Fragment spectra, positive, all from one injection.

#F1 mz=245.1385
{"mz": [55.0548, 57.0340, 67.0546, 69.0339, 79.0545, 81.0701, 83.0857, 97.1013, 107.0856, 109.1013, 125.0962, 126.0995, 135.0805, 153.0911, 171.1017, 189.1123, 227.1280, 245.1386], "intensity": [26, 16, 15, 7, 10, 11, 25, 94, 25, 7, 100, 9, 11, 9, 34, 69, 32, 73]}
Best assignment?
Ion formula C12H21O5+; adduct and structure open. (p = 0.99). Retention time: 158 s.

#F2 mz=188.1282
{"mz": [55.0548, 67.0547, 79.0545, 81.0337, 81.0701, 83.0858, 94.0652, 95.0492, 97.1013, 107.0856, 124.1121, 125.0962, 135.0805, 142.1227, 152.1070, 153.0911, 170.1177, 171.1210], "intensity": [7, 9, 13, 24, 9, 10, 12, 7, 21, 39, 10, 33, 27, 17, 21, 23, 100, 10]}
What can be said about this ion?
Ion C9H18NO3+, likely [M+H]+ of C9H17NO3; structure open. Class: Fatty Acyls. (p = 0.94). Retention time: 103 s.
Chance of each structure for C9H17NO3 [M+H]+: 9-amino-9-oxononanoic acid, NC(=O)CCCCCCCC(=O)O, p=0.52; 8-amino-7-oxononanoic acid, CC(N)C(=O)CCCCCC(=O)O, p=0.07; 8-amino-2-methyl-8-oxooctanoic acid, CC(CCCCCC(N)=O)C(=O)O, p=0.05; other, p=0.36

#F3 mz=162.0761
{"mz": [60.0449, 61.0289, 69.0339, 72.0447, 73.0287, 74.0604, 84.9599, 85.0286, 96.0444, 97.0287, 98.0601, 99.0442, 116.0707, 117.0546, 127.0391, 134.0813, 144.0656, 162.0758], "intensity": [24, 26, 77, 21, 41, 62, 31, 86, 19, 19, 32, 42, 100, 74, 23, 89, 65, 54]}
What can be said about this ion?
Unknown. Retention time: 94 s.

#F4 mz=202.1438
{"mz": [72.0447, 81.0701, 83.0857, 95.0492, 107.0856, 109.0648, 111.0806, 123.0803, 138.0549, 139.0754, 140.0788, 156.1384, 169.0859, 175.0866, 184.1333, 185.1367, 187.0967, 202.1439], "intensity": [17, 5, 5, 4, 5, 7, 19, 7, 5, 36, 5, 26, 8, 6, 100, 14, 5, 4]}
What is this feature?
Ion formula C10H20NO3+; adduct and structure open. (p = 1.00). Retention time: 129 s.

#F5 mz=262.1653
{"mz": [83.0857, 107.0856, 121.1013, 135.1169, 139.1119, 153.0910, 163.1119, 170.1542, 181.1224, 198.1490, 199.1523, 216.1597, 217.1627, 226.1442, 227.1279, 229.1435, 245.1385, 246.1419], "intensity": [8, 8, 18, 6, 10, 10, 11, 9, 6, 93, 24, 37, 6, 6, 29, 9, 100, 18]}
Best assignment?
Ion formula C12H24NO5+; adduct and structure open. (p = 1.00). Retention time: 178 s.

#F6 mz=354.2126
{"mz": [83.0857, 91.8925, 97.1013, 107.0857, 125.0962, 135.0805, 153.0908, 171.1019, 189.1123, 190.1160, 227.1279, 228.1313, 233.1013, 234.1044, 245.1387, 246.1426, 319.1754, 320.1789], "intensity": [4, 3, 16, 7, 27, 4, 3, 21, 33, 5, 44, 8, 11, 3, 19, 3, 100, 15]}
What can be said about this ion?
Ion C15H32NO8+, likely [M+NH4]+ of C15H28O8; structure open. Class: Glycerolipids. (p = 0.98). Retention time: 155 s.
Chance of each structure for C15H28O8 [M+NH4]+: bis(2,3-dihydroxypropyl) nonanedioate, O=C(CCCCCCCC(=O)OCC(O)CO)OCC(O)CO, p=0.10; O=C(O)CCCCCCCC(=O)OCC(O)COCC(O)CO (in silico), p=0.05; other, p=0.85

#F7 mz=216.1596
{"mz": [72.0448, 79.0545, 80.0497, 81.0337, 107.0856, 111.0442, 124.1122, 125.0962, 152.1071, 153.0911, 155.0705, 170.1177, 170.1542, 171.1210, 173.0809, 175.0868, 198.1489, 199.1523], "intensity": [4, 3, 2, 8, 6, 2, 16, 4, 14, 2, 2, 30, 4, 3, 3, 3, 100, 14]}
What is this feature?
Ion C11H22NO3+, likely [M+H]+ of C11H21NO3; structure open. (p = 0.94). Retention time: 160 s.
Chance of each structure for C11H21NO3 [M+H]+: 9-(ethylamino)-9-oxononanoic acid, CCNC(=O)CCCCCCCC(=O)O (in silico), p=0.08; CN(C)C(=O)CCCCCCCC(=O)O (in silico), p=0.04; other, p=0.88

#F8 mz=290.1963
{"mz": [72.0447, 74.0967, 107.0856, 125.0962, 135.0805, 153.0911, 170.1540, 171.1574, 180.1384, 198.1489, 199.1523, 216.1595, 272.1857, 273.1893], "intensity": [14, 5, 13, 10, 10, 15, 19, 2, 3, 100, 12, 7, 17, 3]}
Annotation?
Ion C14H28NO5+, likely [M+H]+ of C14H27NO5; structure open. Class: Fatty Acyls. (p = 1.00). Retention time: 165 s.
Chance of each structure for C14H27NO5 [M+H]+: CN(C)C(=O)CCCCCCCC(=O)OCC(O)CO (in silico), p=0.12; other, p=0.88

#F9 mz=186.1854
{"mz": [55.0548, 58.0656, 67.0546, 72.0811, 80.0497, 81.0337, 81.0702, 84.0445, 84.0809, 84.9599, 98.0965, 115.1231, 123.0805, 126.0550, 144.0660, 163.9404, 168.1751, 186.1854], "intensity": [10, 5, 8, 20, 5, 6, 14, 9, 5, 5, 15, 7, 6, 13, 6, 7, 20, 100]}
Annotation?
Ion C11H24NO+, likely [M+H]+ of C11H23NO; structure open. (p = 0.80). Retention time: 183 s.

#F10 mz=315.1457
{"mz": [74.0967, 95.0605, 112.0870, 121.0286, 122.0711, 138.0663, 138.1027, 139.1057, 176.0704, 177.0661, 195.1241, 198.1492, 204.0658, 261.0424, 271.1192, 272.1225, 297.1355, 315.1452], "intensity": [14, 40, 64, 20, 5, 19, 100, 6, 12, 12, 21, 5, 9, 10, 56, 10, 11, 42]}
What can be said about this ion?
Ion C16H19N4O3+, likely [M+H]+ of C16H18N4O3; structure open. (p = 0.73). Retention time: 167 s.
Chance of each structure: CC1OC(c2ccccc2O)=NC1C(=O)NCCc1c[nH]cn1 as [M+H]+, p=0.41; CC(O)C(NC(=O)c1ccccc1O)C(=O)NCCc1cnc[nH]1 as [M+H-H2O]+, p=0.30; other, p=0.29

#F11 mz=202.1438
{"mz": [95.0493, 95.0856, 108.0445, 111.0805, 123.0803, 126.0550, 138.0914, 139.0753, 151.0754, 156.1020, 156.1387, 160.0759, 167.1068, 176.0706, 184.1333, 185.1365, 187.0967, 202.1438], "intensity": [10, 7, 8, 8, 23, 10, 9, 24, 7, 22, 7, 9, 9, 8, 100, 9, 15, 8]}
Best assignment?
Ion formula C10H20NO3+; adduct and structure open. (p = 0.97). Retention time: 83 s.

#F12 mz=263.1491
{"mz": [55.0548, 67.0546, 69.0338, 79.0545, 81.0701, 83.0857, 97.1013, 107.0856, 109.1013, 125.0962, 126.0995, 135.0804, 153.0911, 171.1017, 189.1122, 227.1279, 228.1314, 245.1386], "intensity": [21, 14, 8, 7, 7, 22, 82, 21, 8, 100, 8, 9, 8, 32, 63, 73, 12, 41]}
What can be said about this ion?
C12H22O6, [M+H]+: MG 9:1;O2 or an isomer (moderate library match). Only the carbons, unsaturation and extra oxygens of the chain are known. Retention time: 158 s.

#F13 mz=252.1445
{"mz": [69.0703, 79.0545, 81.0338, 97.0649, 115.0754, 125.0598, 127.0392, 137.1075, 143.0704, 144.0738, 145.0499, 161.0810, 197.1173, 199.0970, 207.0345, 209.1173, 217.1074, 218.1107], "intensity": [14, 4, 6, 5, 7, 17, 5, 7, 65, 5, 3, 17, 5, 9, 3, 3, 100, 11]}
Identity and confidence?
Ion C10H22NO6+, likely [M+NH4]+ of C10H18O6; structure open. Class: Hydroxy acids and derivatives. (p = 0.97). Retention time: 82 s.
Chance of each structure for C10H18O6 [M+NH4]+: 7-(2,3-dihydroxypropoxy)-7-oxoheptanoic acid, O=C(O)CCCCCC(=O)OCC(O)CO (in silico), p=0.13; O=C(O)CCCCCC(=O)OC(CO)CO (in silico), p=0.05; other, p=0.82

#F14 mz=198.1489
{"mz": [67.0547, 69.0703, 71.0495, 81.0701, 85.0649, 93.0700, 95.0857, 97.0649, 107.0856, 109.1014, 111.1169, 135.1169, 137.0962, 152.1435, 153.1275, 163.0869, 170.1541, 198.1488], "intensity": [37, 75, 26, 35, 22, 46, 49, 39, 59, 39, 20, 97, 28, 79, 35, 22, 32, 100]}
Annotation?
Best ion formula, uncertain: C11H20NO2+. (p = 0.81). Retention time: 184 s.

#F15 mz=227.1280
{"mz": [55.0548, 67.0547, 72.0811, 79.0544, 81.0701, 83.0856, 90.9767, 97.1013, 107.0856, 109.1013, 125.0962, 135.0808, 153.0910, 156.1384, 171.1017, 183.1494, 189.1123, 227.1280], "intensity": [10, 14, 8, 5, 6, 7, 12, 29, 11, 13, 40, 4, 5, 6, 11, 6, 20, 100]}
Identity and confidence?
Ion formula C12H19O4+; adduct and structure open. (p = 1.00). Retention time: 167 s.

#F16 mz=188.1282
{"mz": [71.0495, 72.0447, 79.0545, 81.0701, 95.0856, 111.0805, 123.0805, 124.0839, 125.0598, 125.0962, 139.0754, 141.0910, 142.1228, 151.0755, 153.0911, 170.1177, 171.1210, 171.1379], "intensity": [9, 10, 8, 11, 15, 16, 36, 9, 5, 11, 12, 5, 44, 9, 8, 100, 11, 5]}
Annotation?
Ion formula C9H18NO3+; adduct and structure open. (p = 1.00). Retention time: 81 s.

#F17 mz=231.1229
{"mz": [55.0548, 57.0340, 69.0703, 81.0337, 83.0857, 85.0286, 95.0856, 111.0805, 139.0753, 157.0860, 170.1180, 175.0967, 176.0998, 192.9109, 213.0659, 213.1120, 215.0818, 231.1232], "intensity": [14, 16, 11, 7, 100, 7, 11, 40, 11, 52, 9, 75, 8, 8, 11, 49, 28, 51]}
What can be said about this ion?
Ion C11H19O5+, likely [M+H]+ of C11H18O5; structure open. (p = 0.80). Retention time: 87 s.
Chance of each structure for C11H18O5 [M+H]+: 8-(oxiran-2-ylmethoxy)-8-oxooctanoic acid, O=C(O)CCCCCCC(=O)OCC1CO1, p=0.29; other, p=0.71

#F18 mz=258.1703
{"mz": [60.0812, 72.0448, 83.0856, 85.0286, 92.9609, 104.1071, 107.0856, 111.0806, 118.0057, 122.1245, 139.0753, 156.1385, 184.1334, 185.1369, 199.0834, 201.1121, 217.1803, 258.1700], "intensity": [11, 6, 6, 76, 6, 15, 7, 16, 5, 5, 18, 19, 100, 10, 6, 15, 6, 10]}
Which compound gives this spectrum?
Ion formula C13H24NO4+; adduct and structure open. (p = 0.99). Retention time: 84 s.

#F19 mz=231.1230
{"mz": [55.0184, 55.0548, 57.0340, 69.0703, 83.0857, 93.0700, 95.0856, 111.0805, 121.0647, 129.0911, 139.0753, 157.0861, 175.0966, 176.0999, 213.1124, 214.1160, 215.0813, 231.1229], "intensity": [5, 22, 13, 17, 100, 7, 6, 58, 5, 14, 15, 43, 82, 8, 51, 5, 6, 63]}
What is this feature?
Ion formula C11H19O5+; adduct and structure open. (p = 1.00). Retention time: 128 s.

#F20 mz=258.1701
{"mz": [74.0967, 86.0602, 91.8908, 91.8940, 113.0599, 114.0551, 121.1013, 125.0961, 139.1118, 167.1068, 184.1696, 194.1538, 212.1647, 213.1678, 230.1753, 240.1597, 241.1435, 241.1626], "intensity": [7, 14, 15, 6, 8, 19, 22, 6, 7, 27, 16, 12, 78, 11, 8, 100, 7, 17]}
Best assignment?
Ion formula C13H24NO4+; adduct and structure open. (p = 0.99). Retention time: 186 s.

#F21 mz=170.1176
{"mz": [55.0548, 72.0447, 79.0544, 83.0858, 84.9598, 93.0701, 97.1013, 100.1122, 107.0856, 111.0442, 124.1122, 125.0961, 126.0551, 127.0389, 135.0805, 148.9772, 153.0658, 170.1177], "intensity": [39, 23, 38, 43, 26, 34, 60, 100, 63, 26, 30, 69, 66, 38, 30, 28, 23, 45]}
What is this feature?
Ion formula C9H16NO2+; adduct and structure open. (p = 1.00). Retention time: 102 s.

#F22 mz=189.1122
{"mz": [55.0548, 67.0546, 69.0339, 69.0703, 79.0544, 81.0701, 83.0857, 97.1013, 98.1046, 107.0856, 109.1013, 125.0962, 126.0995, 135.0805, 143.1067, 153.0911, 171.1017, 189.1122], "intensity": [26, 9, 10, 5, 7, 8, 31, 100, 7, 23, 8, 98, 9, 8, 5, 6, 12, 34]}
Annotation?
[M+H]+, C9H16O4, O=C(O)CCCCCCCC(=O)O, Azelaic acid [level 2]. Retention time: 172 s.

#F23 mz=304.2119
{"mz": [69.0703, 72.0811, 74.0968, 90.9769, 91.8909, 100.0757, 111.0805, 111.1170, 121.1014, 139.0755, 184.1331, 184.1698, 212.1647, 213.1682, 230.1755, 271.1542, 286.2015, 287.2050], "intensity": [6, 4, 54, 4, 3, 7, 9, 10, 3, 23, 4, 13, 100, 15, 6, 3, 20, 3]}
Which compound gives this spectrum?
Ion C15H30NO5+, likely [M+H]+ of C15H29NO5; structure open. Class: Fatty Acyls. (p = 0.98). Retention time: 178 s.
Chance of each structure for C15H29NO5 [M+H]+: CCN(CC)C(=O)CCCCCCC(=O)OCC(O)CO (in silico), p=0.11; other, p=0.89

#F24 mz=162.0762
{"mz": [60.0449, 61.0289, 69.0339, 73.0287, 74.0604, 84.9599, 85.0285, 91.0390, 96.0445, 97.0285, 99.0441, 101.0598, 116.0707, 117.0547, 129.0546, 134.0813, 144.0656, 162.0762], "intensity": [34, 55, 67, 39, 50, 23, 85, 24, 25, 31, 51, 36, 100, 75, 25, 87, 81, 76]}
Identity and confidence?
Not annotated. Retention time: 84 s.

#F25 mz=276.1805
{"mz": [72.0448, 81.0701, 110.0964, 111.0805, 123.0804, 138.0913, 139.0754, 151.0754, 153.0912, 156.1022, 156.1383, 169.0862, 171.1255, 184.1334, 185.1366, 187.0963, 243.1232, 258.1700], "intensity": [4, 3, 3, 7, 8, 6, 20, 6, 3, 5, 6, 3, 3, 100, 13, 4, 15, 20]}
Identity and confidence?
Ion C13H26NO5+, likely [M+H]+ of C13H25NO5; structure open. (p = 0.95). Retention time: 82 s.
Chance of each structure for C13H25NO5 [M+H]+: CN(C)C(=O)CCCCCCC(=O)OCC(O)CO (in silico), p=0.19; other, p=0.81

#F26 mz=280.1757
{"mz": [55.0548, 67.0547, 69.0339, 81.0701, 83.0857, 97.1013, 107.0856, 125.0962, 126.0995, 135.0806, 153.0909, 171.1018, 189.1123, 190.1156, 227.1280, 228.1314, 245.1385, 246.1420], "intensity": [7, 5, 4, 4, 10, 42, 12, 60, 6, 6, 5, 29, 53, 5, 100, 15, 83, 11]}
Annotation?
Ion C12H26NO6+, likely [M+NH4]+ of C12H22O6; structure open. (p = 1.00). Retention time: 169 s.

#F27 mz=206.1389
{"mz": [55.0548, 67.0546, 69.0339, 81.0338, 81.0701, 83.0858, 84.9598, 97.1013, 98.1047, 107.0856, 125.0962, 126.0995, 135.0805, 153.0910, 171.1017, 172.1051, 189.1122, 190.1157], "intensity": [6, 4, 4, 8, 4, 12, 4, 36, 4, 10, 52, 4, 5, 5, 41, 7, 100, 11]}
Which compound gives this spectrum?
Ion C9H20NO4+, likely [M+NH4]+ of C9H16O4; structure open. (p = 0.97). Retention time: 174 s.
Chance of each structure for C9H16O4 [M+NH4]+: Azelaic acid, O=C(O)CCCCCCCC(=O)O, p=0.28; other, p=0.72

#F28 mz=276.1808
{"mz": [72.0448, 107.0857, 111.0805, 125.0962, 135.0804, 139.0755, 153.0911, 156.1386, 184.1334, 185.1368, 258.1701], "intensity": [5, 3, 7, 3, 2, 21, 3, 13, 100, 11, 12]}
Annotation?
Ion C13H26NO5+, likely [M+H]+ of C13H25NO5; structure open. (p = 0.99). Retention time: 120 s.
Chance of each structure for C13H25NO5 [M+H]+: CN(C)C(=O)CCCCCCC(=O)OCC(O)CO (in silico), p=0.19; other, p=0.81

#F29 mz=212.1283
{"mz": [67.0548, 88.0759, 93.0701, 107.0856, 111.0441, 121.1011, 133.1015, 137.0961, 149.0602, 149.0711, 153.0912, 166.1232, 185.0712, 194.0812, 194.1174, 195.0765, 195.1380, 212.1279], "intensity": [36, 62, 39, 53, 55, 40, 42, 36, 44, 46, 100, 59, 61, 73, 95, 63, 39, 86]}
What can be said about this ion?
Ion formula C11H18NO3+; adduct and structure open. (p = 1.00). Retention time: 152 s.

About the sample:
Sample origin: Homo sapiens
Instrument: Q Exactive
Material: human milk
Tags: Human milk, Breastmilk
